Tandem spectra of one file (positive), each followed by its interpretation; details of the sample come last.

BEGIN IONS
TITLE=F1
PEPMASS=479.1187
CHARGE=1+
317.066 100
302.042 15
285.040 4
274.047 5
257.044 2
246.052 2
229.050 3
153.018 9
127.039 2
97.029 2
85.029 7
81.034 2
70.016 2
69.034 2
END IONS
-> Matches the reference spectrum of Isorhamnetin-3-O-glucoside. Formula C22H22O12, ion [M+H]+, structure c1(OC2OC(CO)C(O)C(O)C2O)c(-c2ccc(O)c(OC)c2)oc2cc(O)cc(O)c2c1=O. Regioisomers cannot be ruled out by MS2. Class: Phenylpropanoids and polyketides / Flavonoids. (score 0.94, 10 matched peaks). Collision energy 27.5.
Peak formulas, by exact mass: 85.029: C4H5O2+ | 97.029: C5H5O2+ | 153.018: C7H5O4+ | 229.050: C13H9O4+ | 257.044: C14H9O5+ | 285.040: C15H9O6+ (C7H14O6 lost) | 302.042: C15H10O7+• | 317.066: C16H13O7+ (C6H10O5 lost)

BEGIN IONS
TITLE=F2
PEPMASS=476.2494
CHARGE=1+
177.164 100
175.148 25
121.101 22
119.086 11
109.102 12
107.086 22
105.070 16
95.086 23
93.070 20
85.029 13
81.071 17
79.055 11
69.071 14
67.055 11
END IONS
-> Ion C22H38NO10+, likely [M+NH4]+ of C22H34O10; structure open. Collision energy 27.5.
Peak formulas, by exact mass: 67.055: C5H7+ | 69.071: C5H9+ | 79.055: C6H7+ | 81.071: C6H9+ | 85.029: C4H5O2+ | 93.070: C7H9+ | 95.086: C7H11+ | 105.070: C8H9+ | 107.086: C8H11+ | 109.102: C8H13+ | 119.086: C9H11+ | 121.101: C9H13+ | 175.148: C13H19+ | 177.164: C13H21+

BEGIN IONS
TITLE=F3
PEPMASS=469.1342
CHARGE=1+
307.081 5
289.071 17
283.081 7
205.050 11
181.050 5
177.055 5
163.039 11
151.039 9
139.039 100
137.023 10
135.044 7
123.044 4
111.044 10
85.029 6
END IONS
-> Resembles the [M+H]+ spectrum of Catechin 3-O-glucose (OCC1OC(OC2Cc3c(O)cc(O)cc3OC2c2ccc(O)c(O)c2)C(O)C(O)C1O, m/z 453.1391); the precursor differs by +O. So [M+H]+ of C21H24O12. The link is tentative. Collision energy 27.5.
Peak formulas, by exact mass: 85.029: C4H5O2+ | 111.044: C6H7O2+ | 123.044: C7H7O2+ | 135.044: C8H7O2+ | 139.039: C7H7O3+ | 151.039: C8H7O3+ | 163.039: C9H7O3+ | 177.055: C10H9O3+ | 181.050: C9H9O4+ | 205.050: C11H9O4+ | 283.081: C13H15O7+ (C8H10O5 lost) | 289.071: C15H13O6+ (C6H12O6 lost) | 307.081: C15H15O7+ (C6H10O5 lost)

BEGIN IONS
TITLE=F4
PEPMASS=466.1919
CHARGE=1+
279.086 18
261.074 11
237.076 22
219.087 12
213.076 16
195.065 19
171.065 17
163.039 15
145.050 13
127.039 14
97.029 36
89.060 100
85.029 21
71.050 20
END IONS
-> Ion C19H32NO12+, likely [M+NH4]+ of C19H28O12; structure open. Collision energy 27.5.
Peak formulas, by exact mass: 71.050: C4H7O+ | 85.029: C4H5O2+ | 89.060: C4H9O2+ | 97.029: C5H5O2+ | 127.039: C6H7O3+ | 145.050: C6H9O4+ | 163.039: C9H7O3+ | 171.065: C8H11O4+ | 195.065: C10H11O4+ | 213.076: C10H13O5+ | 219.087: C9H15O6+ | 237.076: C12H13O5+
Possible structures for C19H28O12 [M+NH4]+ (probability): 18% COc1ccc(OC2OC(CO)C(OC3OC(CO)C(O)C(O)C3O)C(O)C2O)cc1 | 16% COc1ccccc1OC1OC(COC2OC(CO)C(O)C(O)C2O)C(O)C(O)C1O | 9% COc1ccccc1OC1OC(CO)C(OC2OC(CO)C(O)C(O)C2O)C(O)C1O | 3% OCc1ccc(OC2OC(CO)C(OC3OC(CO)C(O)C(O)C3O)C(O)C2O)cc1 | 54% other

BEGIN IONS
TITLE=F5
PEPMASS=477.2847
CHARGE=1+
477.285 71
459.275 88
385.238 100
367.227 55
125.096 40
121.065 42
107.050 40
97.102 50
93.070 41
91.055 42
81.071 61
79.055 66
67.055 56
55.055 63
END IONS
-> Composition C27H41O7+; not identified further. Collision energy 27.5.
Peak formulas, by exact mass: 55.055: C4H7+ | 67.055: C5H7+ | 79.055: C6H7+ | 81.071: C6H9+ | 91.055: C7H7+ | 93.070: C7H9+ | 97.102: C7H13+ | 107.050: C7H7O+ | 121.065: C8H9O+ | 125.096: C8H13O+ | 367.227: C24H31O3+ (C3H10O4 lost) | 385.238: C24H33O4+ (C3H8O3 lost) | 459.275: C27H39O6+ (H2O lost) | 477.285: C27H41O7+ (precursor)

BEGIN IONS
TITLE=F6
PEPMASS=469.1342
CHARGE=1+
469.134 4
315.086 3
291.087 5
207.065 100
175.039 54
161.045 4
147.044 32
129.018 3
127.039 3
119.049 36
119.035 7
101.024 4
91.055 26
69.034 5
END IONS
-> Composition C21H25O12+; not identified further. Collision energy 27.5.
Peak formulas, by exact mass: 69.034: C4H5O+ | 91.055: C7H7+ | 119.049: C8H7O+ | 147.044: C9H7O2+ | 161.045: C6H9O5+ | 175.039: C10H7O3+ | 207.065: C11H11O4+ | 291.087: C15H15O6+ (C6H10O6 lost) | 469.134: C21H25O12+ (precursor)

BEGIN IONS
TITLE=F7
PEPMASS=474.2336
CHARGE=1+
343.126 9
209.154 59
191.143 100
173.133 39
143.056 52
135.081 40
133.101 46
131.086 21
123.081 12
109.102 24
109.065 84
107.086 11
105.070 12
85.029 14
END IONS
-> Ion C22H36NO10+, likely [M+NH4]+ of C22H32O10; structure open. Collision energy 27.5.
Peak formulas, by exact mass: 85.029: C4H5O2+ | 105.070: C8H9+ | 107.086: C8H11+ | 109.065: C7H9O+ | 109.102: C8H13+ | 123.081: C8H11O+ | 131.086: C10H11+ | 133.101: C10H13+ | 135.081: C9H11O+ | 173.133: C13H17+ | 191.143: C13H19O+ | 209.154: C13H21O2+

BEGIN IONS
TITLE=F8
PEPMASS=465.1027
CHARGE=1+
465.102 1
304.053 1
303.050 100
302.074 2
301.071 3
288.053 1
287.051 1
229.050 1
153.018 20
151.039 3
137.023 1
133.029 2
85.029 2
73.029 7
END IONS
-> [M+H]+ of Hyperoside (C21H20O12); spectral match. O=c1c(OC2OC(CO)C(O)C(O)C2O)c(-c2ccc(O)c(O)c2)oc2cc(O)cc(O)c12 Ambiguous: Isoquercitroside (O=c1c(OC2OC(C(O)CO)C(O)C2O)c(-c2ccc(O)c(O)c2)oc2cc(O)cc(O)c12) fits too. (Phenylpropanoids and polyketides > Flavonoids). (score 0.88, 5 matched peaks). Collision energy 27.5.
Peak formulas, by exact mass: 85.029: C4H5O2+ | 137.023: C7H5O3+ | 153.018: C7H5O4+ | 229.050: C13H9O4+ | 303.050: C15H11O7+ (C6H10O5 lost) | 465.102: C21H21O12+ (precursor)

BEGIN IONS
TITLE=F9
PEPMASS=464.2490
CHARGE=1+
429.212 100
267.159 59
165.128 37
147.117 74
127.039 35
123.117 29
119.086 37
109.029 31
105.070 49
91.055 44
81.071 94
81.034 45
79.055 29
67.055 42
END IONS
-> Ion C21H38NO10+, likely [M+NH4]+ of C21H34O10; structure open. Collision energy 27.5.
Peak formulas, by exact mass: 67.055: C5H7+ | 79.055: C6H7+ | 81.034: C5H5O+ | 81.071: C6H9+ | 91.055: C7H7+ | 105.070: C8H9+ | 109.029: C6H5O2+ | 119.086: C9H11+ | 123.117: C9H15+ | 127.039: C6H7O3+ | 147.117: C11H15+ | 165.128: C11H17O+ | 267.159: C15H23O4+ (C6H15NO6 lost) | 429.212: C21H33O9+ (H2O + NH3 lost)

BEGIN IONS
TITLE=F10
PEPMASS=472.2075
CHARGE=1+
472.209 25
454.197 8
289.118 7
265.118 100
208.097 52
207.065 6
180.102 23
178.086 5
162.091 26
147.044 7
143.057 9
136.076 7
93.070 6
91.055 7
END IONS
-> Composition C24H30N3O7+; not identified further. Collision energy 27.5.
Peak formulas, by exact mass: 91.055: C7H7+ | 93.070: C7H9+ | 136.076: C8H10NO+ | 147.044: C9H7O2+ | 162.091: C10H12NO+ | 178.086: C10H12NO2+ | 180.102: C10H14NO2+ | 207.065: C11H11O4+ | 208.097: C11H14NO3+ | 265.118: C13H17N2O4+ | 289.118: C15H17N2O4+ (C9H13NO3 lost) | 454.197: C24H28N3O6+ (H2O lost) | 472.209: C24H30N3O7+ (precursor)

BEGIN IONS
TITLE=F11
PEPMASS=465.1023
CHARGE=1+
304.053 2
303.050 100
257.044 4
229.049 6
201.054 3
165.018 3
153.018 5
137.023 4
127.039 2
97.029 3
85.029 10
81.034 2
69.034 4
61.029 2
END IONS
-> Hyperoside, C21H20O12, [M+H]+, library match (level 2). SMILES O=c1c(OC2OC(CO)C(O)C(O)C2O)c(-c2ccc(O)c(O)c2)oc2cc(O)cc(O)c12 The spectrum does not separate it from Isoquercitroside (O=c1c(OC2OC(C(O)CO)C(O)C2O)c(-c2ccc(O)c(O)c2)oc2cc(O)cc(O)c12). Class: Phenylpropanoids and polyketides / Flavonoids. Collision energy 27.5.
Peak formulas, by exact mass: 61.029: C2H5O2+ | 69.034: C4H5O+ | 81.034: C5H5O+ | 85.029: C4H5O2+ | 97.029: C5H5O2+ | 127.039: C6H7O3+ | 137.023: C7H5O3+ | 153.018: C7H5O4+ | 165.018: C8H5O4+ | 201.054: C12H9O3+ | 229.049: C13H9O4+ | 257.044: C14H9O5+ | 303.050: C15H11O7+ (C6H10O5 lost)

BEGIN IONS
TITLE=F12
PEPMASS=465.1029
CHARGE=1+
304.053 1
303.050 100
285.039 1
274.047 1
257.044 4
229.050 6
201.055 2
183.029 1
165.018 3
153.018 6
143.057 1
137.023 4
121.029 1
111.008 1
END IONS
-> Composition C21H21O12+; not identified further. Collision energy 27.5.
Peak formulas, by exact mass: 137.023: C7H5O3+ | 153.018: C7H5O4+ | 229.050: C13H9O4+ | 303.050: C15H11O7+ (C6H10O5 lost)

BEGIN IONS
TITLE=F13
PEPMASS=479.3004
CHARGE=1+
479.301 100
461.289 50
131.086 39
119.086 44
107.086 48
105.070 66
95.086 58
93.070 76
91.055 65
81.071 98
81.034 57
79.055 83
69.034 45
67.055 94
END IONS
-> Composition C27H43O7+; not identified further. Collision energy 27.5.
Peak formulas, by exact mass: 67.055: C5H7+ | 69.034: C4H5O+ | 79.055: C6H7+ | 81.034: C5H5O+ | 81.071: C6H9+ | 91.055: C7H7+ | 93.070: C7H9+ | 95.086: C7H11+ | 105.070: C8H9+ | 107.086: C8H11+ | 119.086: C9H11+ | 131.086: C10H11+ | 461.289: C27H41O6+ (H2O lost) | 479.301: C27H43O7+ (precursor)

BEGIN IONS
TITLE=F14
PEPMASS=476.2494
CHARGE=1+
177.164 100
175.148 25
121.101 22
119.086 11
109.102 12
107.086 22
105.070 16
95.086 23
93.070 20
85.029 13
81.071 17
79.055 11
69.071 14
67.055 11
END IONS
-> Ion C22H38NO10+, likely [M+NH4]+ of C22H34O10; structure open. Collision energy 27.5.
Peak formulas, by exact mass: 67.055: C5H7+ | 69.071: C5H9+ | 79.055: C6H7+ | 81.071: C6H9+ | 85.029: C4H5O2+ | 93.070: C7H9+ | 95.086: C7H11+ | 105.070: C8H9+ | 107.086: C8H11+ | 109.102: C8H13+ | 119.086: C9H11+ | 121.101: C9H13+ | 175.148: C13H19+ | 177.164: C13H21+

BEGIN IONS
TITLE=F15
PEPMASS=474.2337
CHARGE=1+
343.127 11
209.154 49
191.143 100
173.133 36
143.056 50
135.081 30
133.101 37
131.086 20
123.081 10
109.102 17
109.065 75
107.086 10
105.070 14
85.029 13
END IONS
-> Ion C22H36NO10+, likely [M+NH4]+ of C22H32O10; structure open. Collision energy 27.5.
Peak formulas, by exact mass: 85.029: C4H5O2+ | 105.070: C8H9+ | 107.086: C8H11+ | 109.065: C7H9O+ | 109.102: C8H13+ | 123.081: C8H11O+ | 131.086: C10H11+ | 133.101: C10H13+ | 135.081: C9H11O+ | 173.133: C13H17+ | 191.143: C13H19O+ | 209.154: C13H21O2+ | 343.127: C15H21NO8+•

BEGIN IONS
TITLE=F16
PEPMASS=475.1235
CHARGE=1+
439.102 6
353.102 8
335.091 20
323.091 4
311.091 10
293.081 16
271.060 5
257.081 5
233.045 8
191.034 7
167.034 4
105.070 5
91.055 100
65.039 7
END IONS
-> Tentative composition C23H23O11+. Collision energy 27.5.
Peak formulas, by exact mass: 65.039: C5H5+ | 91.055: C7H7+ | 105.070: C8H9+ | 191.034: C10H7O4+ | 233.045: C12H9O5+ | 257.081: C15H13O4+ | 271.060: C15H11O5+ | 293.081: C18H13O4+ (C5H10O7 lost) | 311.091: C18H15O5+ (C5H8O6 lost) | 323.091: C19H15O5+ (C4H8O6 lost) | 335.091: C20H15O5+ (C3H8O6 lost) | 353.102: C20H17O6+ (C3H6O5 lost) | 439.102: C23H19O9+ (2 H2O lost)

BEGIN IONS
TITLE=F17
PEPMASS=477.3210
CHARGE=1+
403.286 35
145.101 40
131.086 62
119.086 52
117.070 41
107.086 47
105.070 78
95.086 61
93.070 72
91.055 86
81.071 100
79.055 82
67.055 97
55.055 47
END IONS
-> Composition C28H45O6+; not identified further. Collision energy 27.5.
Peak formulas, by exact mass: 55.055: C4H7+ | 67.055: C5H7+ | 79.055: C6H7+ | 81.071: C6H9+ | 91.055: C7H7+ | 93.070: C7H9+ | 95.086: C7H11+ | 105.070: C8H9+ | 107.086: C8H11+ | 117.070: C9H9+ | 119.086: C9H11+ | 131.086: C10H11+ | 145.101: C11H13+

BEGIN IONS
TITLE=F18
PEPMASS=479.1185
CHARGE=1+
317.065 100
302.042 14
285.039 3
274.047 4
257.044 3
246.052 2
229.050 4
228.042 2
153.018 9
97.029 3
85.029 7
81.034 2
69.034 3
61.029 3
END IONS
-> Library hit: Isorhamnetin-3-O-glucoside; C22H22O12; [M+H]+; Oc1cc(O)cc2oc(-c3ccc(O)c(OC)c3)c(OC3OC(CO)C(O)C(O)C3O)c(=O)c12. Stereochemistry is not determined. Compound class: Phenylpropanoids and polyketides / Flavonoids. Collision energy 27.5.
Peak formulas, by exact mass: 61.029: C2H5O2+ | 69.034: C4H5O+ | 81.034: C5H5O+ | 85.029: C4H5O2+ | 97.029: C5H5O2+ | 153.018: C7H5O4+ | 229.050: C13H9O4+ | 257.044: C14H9O5+ | 285.039: C15H9O6+ (C7H14O6 lost) | 302.042: C15H10O7+• | 317.065: C16H13O7+ (C6H10O5 lost)

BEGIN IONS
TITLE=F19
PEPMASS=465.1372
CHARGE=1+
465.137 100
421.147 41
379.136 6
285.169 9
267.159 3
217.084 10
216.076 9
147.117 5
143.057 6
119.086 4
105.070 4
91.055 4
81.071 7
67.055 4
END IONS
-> Ion C20H26NaO11+, likely [M+Na]+ of C20H26O11; structure open. Collision energy 27.5.
Peak formulas, by exact mass: 67.055: C5H7+ | 81.071: C6H9+ | 91.055: C7H7+ | 105.070: C8H9+ | 119.086: C9H11+ | 147.117: C11H15+ | 216.076: C11H13NaO3+• | 217.084: C11H14NaO3+ | 267.159: C15H23O4+ (C5H3NaO7 lost) | 379.136: C17H24NaO8+ (C3H2O3 lost) | 421.147: C19H26NaO9+ (CO2 lost) | 465.137: C20H26NaO11+ (precursor)

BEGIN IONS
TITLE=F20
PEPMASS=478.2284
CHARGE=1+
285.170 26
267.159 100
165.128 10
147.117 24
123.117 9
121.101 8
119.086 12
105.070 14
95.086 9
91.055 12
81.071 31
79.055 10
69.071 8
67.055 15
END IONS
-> Ion C21H36NO11+, likely [M+NH4]+ of C21H32O11; structure open. Collision energy 27.5.
Peak formulas, by exact mass: 67.055: C5H7+ | 69.071: C5H9+ | 79.055: C6H7+ | 81.071: C6H9+ | 91.055: C7H7+ | 95.086: C7H11+ | 105.070: C8H9+ | 119.086: C9H11+ | 121.101: C9H13+ | 123.117: C9H15+ | 147.117: C11H15+ | 165.128: C11H17O+ | 267.159: C15H23O4+ | 285.170: C15H25O5+ (C6H11NO6 lost)

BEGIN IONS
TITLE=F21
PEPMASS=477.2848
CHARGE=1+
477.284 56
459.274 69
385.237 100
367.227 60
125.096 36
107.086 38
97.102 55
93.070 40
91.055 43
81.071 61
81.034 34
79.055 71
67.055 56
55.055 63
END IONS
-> Composition C27H41O7+; not identified further. Collision energy 27.5.
Peak formulas, by exact mass: 55.055: C4H7+ | 67.055: C5H7+ | 79.055: C6H7+ | 81.034: C5H5O+ | 81.071: C6H9+ | 91.055: C7H7+ | 93.070: C7H9+ | 97.102: C7H13+ | 107.086: C8H11+ | 125.096: C8H13O+ | 367.227: C24H31O3+ (C3H10O4 lost) | 385.237: C24H33O4+ (C3H8O3 lost) | 459.274: C27H39O6+ (H2O lost) | 477.284: C27H41O7+ (precursor)

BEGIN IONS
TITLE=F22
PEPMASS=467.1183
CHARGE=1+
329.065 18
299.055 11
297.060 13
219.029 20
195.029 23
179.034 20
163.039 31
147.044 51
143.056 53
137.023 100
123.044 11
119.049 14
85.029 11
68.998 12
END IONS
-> Ion C21H23O12+, likely [M+H]+ of C21H22O12; structure open. Collision energy 27.5.
Peak formulas, by exact mass: 68.998: C3HO2+ | 85.029: C4H5O2+ | 119.049: C8H7O+ | 123.044: C7H7O2+ | 137.023: C7H5O3+ | 147.044: C9H7O2+ | 163.039: C9H7O3+ | 179.034: C9H7O4+ | 195.029: C9H7O5+ | 219.029: C11H7O5+ | 297.060: C13H13O8+ (C8H10O4 lost) | 299.055: C16H11O6+ (C5H12O6 lost) | 329.065: C17H13O7+ (C4H10O5 lost)

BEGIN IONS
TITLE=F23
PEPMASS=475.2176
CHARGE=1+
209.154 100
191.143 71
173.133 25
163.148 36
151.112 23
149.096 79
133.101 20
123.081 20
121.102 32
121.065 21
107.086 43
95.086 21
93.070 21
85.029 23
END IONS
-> Level 4: C22H34O11 | [M+H]+. Collision energy 27.5.
Peak formulas, by exact mass: 85.029: C4H5O2+ | 93.070: C7H9+ | 95.086: C7H11+ | 107.086: C8H11+ | 121.065: C8H9O+ | 121.102: C9H13+ | 123.081: C8H11O+ | 133.101: C10H13+ | 149.096: C10H13O+ | 151.112: C10H15O+ | 163.148: C12H19+ | 173.133: C13H17+ | 191.143: C13H19O+ | 209.154: C13H21O2+

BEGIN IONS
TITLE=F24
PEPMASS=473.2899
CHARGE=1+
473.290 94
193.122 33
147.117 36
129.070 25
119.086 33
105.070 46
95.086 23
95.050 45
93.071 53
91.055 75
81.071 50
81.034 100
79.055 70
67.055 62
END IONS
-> Composition C28H41O6+; not identified further. Collision energy 27.5.
Peak formulas, by exact mass: 67.055: C5H7+ | 79.055: C6H7+ | 81.034: C5H5O+ | 81.071: C6H9+ | 91.055: C7H7+ | 93.071: C7H9+ | 95.050: C6H7O+ | 95.086: C7H11+ | 105.070: C8H9+ | 119.086: C9H11+ | 129.070: C10H9+ | 147.117: C11H15+ | 193.122: C12H17O2+ | 473.290: C28H41O6+ (precursor)

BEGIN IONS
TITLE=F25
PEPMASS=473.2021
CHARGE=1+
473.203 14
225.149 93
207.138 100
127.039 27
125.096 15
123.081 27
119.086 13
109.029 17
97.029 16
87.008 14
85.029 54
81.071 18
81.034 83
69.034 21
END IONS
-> Composition C22H33O11+; not identified further. Collision energy 27.5.
Peak formulas, by exact mass: 69.034: C4H5O+ | 81.034: C5H5O+ | 81.071: C6H9+ | 85.029: C4H5O2+ | 87.008: C3H3O3+ | 97.029: C5H5O2+ | 109.029: C6H5O2+ | 119.086: C9H11+ | 123.081: C8H11O+ | 125.096: C8H13O+ | 127.039: C6H7O3+ | 207.138: C13H19O2+ | 225.149: C13H21O3+ | 473.203: C22H33O11+ (precursor)

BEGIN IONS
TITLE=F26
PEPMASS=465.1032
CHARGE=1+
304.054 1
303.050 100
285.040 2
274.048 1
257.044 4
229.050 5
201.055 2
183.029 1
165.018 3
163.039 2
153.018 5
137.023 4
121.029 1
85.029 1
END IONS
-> Composition C21H21O12+; not identified further. Class: Flavonoids. Collision energy 27.5.
Peak formulas, by exact mass: 137.023: C7H5O3+ | 153.018: C7H5O4+ | 229.050: C13H9O4+ | 303.050: C15H11O7+ (C6H10O5 lost)

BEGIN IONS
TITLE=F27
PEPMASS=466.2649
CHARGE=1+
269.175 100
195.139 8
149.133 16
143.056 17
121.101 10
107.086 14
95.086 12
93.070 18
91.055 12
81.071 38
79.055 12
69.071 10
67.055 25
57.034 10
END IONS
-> Ion C21H40NO10+, likely [M+NH4]+ of C21H36O10; structure open. Collision energy 27.5.
Peak formulas, by exact mass: 57.034: C3H5O+ | 67.055: C5H7+ | 69.071: C5H9+ | 79.055: C6H7+ | 81.071: C6H9+ | 91.055: C7H7+ | 93.070: C7H9+ | 95.086: C7H11+ | 107.086: C8H11+ | 121.101: C9H13+ | 149.133: C11H17+ | 195.139: C12H19O2+ | 269.175: C15H25O4+ (C6H15NO6 lost)

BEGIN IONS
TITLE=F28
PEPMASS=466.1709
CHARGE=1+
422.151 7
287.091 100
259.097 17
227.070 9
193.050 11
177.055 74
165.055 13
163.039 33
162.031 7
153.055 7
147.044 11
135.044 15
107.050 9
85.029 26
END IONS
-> Ion C22H28NO10+, likely [M+NH4]+ of C22H24O10; structure open. Collision energy 27.5.
Peak formulas, by exact mass: 85.029: C4H5O2+ | 107.050: C7H7O+ | 135.044: C8H7O2+ | 147.044: C9H7O2+ | 153.055: C8H9O3+ | 163.039: C9H7O3+ | 165.055: C9H9O3+ | 177.055: C10H9O3+ | 193.050: C10H9O4+ | 227.070: C14H11O3+ | 259.097: C15H15O4+ | 287.091: C16H15O5+ (C6H13NO5 lost)

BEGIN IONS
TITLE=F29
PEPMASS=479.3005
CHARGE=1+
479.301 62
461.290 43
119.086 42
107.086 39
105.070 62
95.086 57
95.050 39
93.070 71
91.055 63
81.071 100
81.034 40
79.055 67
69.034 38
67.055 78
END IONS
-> Composition C27H43O7+; not identified further. Collision energy 27.5.
Peak formulas, by exact mass: 67.055: C5H7+ | 69.034: C4H5O+ | 79.055: C6H7+ | 81.034: C5H5O+ | 81.071: C6H9+ | 91.055: C7H7+ | 93.070: C7H9+ | 95.050: C6H7O+ | 95.086: C7H11+ | 105.070: C8H9+ | 107.086: C8H11+ | 119.086: C9H11+ | 461.290: C27H41O6+ (H2O lost) | 479.301: C27H43O7+ (precursor)

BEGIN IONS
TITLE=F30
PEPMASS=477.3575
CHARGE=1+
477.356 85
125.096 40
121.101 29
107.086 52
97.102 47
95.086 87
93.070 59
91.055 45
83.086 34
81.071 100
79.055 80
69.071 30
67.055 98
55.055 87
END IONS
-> Composition C29H49O5+; not identified further. Collision energy 27.5.
Peak formulas, by exact mass: 55.055: C4H7+ | 67.055: C5H7+ | 69.071: C5H9+ | 79.055: C6H7+ | 81.071: C6H9+ | 83.086: C6H11+ | 91.055: C7H7+ | 93.070: C7H9+ | 95.086: C7H11+ | 97.102: C7H13+ | 107.086: C8H11+ | 121.101: C9H13+ | 125.096: C8H13O+ | 477.356: C29H49O5+ (precursor)

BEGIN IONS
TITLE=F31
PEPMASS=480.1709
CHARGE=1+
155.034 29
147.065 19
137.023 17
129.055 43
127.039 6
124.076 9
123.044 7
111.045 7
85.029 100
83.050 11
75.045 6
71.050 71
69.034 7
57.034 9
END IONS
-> Ion C19H30NO13+, likely [M+NH4]+ of C19H26O13; structure open. Class: Organooxygen compounds. Collision energy 27.5.
Peak formulas, by exact mass: 57.034: C3H5O+ | 69.034: C4H5O+ | 71.050: C4H7O+ | 75.045: C3H7O2+ | 83.050: C5H7O+ | 85.029: C4H5O2+ | 111.045: C6H7O2+ | 123.044: C7H7O2+ | 127.039: C6H7O3+ | 129.055: C6H9O3+ | 137.023: C7H5O3+ | 147.065: C6H11O4+ | 155.034: C7H7O4+

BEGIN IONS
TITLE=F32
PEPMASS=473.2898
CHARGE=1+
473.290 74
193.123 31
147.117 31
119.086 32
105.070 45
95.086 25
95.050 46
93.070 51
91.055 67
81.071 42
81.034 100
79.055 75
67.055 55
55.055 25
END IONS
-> Composition C28H41O6+; not identified further. Collision energy 27.5.
Peak formulas, by exact mass: 55.055: C4H7+ | 67.055: C5H7+ | 79.055: C6H7+ | 81.034: C5H5O+ | 81.071: C6H9+ | 91.055: C7H7+ | 93.070: C7H9+ | 95.050: C6H7O+ | 95.086: C7H11+ | 105.070: C8H9+ | 119.086: C9H11+ | 147.117: C11H15+ | 193.123: C12H17O2+ | 473.290: C28H41O6+ (precursor)

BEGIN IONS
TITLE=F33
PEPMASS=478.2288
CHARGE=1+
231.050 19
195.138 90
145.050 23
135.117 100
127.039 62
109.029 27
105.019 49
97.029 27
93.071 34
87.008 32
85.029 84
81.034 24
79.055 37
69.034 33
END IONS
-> Ion C21H36NO11+, likely [M+NH4]+ of C21H32O11; structure open. Collision energy 27.5.
Peak formulas, by exact mass: 69.034: C4H5O+ | 79.055: C6H7+ | 81.034: C5H5O+ | 85.029: C4H5O2+ | 87.008: C3H3O3+ | 93.071: C7H9+ | 97.029: C5H5O2+ | 105.019: C3H5O4+ | 109.029: C6H5O2+ | 127.039: C6H7O3+ | 135.117: C10H15+ | 145.050: C6H9O4+ | 195.138: C12H19O2+ | 231.050: C9H11O7+
Possible structures for C21H32O11 [M+NH4]+ (probability): 12% CCC=CCC1C(CC(=O)O)CCC1OC1OC(COC(=O)CC(=O)O)C(O)C(O)C1O (in silico) | 88% other

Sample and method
Source given for the study: Wisteria sinensis
MS platform: Q Exactive
Dataset: Reference metabolome of Wisteria sinensis, several tissues, redundant spectra removed
